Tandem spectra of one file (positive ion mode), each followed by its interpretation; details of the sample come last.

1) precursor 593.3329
344.1728/100 = C19H24N2O4+•,343.1643/41 = C19H23N2O4+,345.1789/25,593.3352/21 = precursor,468.2477/12 = C26H34N3O5+,412.4531/8,136.9611/8,377.1858/7 = C23H25N2O3+,446.0657/7,147.0796/6 = C10H11O+,
105.0976/6
Interpretation: Ion C33H45N4O6+, likely [M+H]+ of C33H44N4O6; structure open. Likely class: Tetrapyrroles and derivatives. tR 230 s.
Chance of each structure for C33H44N4O6 [M+H]+: Urobilinogen, CCC1=C(C)C(Cc2[nH]c(Cc3[nH]c(CC4NC(=O)C(C)=C4CC)c(C)c3CCC(=O)O)c(CCC(=O)O)c2C)NC1=O (0.49); CCC=C(C)C(CC1=NC(=Cc2[nH]c(CC3NC(=O)C(C)=C3CC)c(C)c2CCC(=O)O)C(CCC(=O)O)=C1C)NC=O (0.04); not listed (0.47)

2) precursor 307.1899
135.0802/100 = C9H11O+,289.1788/23 = C18H25O3+ (loss of H2O),307.1888/18 = precursor,107.0856/14 = C8H11+,137.0960/13 = C9H13O+,81.0700/12 = C6H9+,121.1011/11,93.0698/10 = C7H9+,121.0646/10 = C8H9O+,95.0855/10 = C7H11+,
243.1741/9 = C17H23O+ (loss of CH2O2 + H2O),145.1011/9 = C11H13+,271.1690/9 = C18H23O2+ (loss of 2 H2O),105.0698/8 = C8H9+,123.0802/8 = C8H11O+,119.0856/7 = C9H11+,159.1169/7 = C12H15+,213.1276/7 = C15H17O+ (loss of C3H10O3)
Interpretation: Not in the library, but it fragments like Rupestonic acid (C=C(C(=O)O)C1CCC(C)C2CC(=O)C(C)=C2C1) offset by +58.0419 = +C3H6O. 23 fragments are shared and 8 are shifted. That gives C18H26O4 ([M+H]+). The link is tentative. tR 249 s.

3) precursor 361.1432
121.0647/100 = C8H9O+,361.1433/79 = precursor,147.0442/44 = C9H7O2+,93.0699/18 = C7H9+,225.0909/14 = C15H13O2+,119.0490/12 = C8H7O+,267.1021/12 = C17H15O3+ (loss of C6H6O),107.0490/8 = C7H7O+,308.2162/8,81.0700/8 = C6H9+,
333.1478/7 = C22H21O3+ (loss of CO),207.8551/7,145.0644/7 = C10H9O+,193.1023/7,107.0851/6 = C8H11+,325.2115/6,102.9054/6,159.0781/5
Interpretation: Level 4: C23H21O4+. tR 264 s.

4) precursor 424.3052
256.1906/100 = C14H26NO3+,212.1646/75 = C12H22NO2+,424.3078/48 = precursor,238.1795/45 = C14H24NO2+,86.0601/14 = C4H8NO+,169.1225/11 = C10H17O2+,166.1587/11 = C11H20N+,142.0857/9 = C7H12NO2+,257.1942/9,239.1822/8,
411.7682/8,289.3131/7,137.8293/6
Interpretation: Ion formula probably C24H42NO5+. tR 275 s.

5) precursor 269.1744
195.1379/100 = C12H19O2+ (loss of C3H6O2),139.0752/16 = C8H11O2+,109.1011/15 = C8H13+,151.1479/14 = C11H19+,137.0957/12 = C9H13O+,135.0804/9 = C9H11O+,193.1581/8 = C13H21O+ (loss of C2H4O3),167.1429/8 = C11H19O+,149.1329/8 = C11H17+,191.1422/8 = C13H19O+ (loss of C2H6O3),
107.0853/6 = C8H11+,209.1540/6 = C13H21O2+ (loss of C2H4O2),57.0702/6 = C4H9+,269.1751/6 = precursor,123.0413/6,73.0650/6 = C4H9O+
Interpretation: Composition C15H25O4+; not identified further. tR 335 s.

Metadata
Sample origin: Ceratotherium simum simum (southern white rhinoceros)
Instrument: Q Exactive
Extract: methanol-water (1:1)
Sex: female
Material: feces
Method: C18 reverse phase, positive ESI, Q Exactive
Setting: zoo
Health: healthy
Latitude and longitude as deposited: 32.88 N, 117.23 W
Title: SD Zoo - Rhino fecal samples 2019
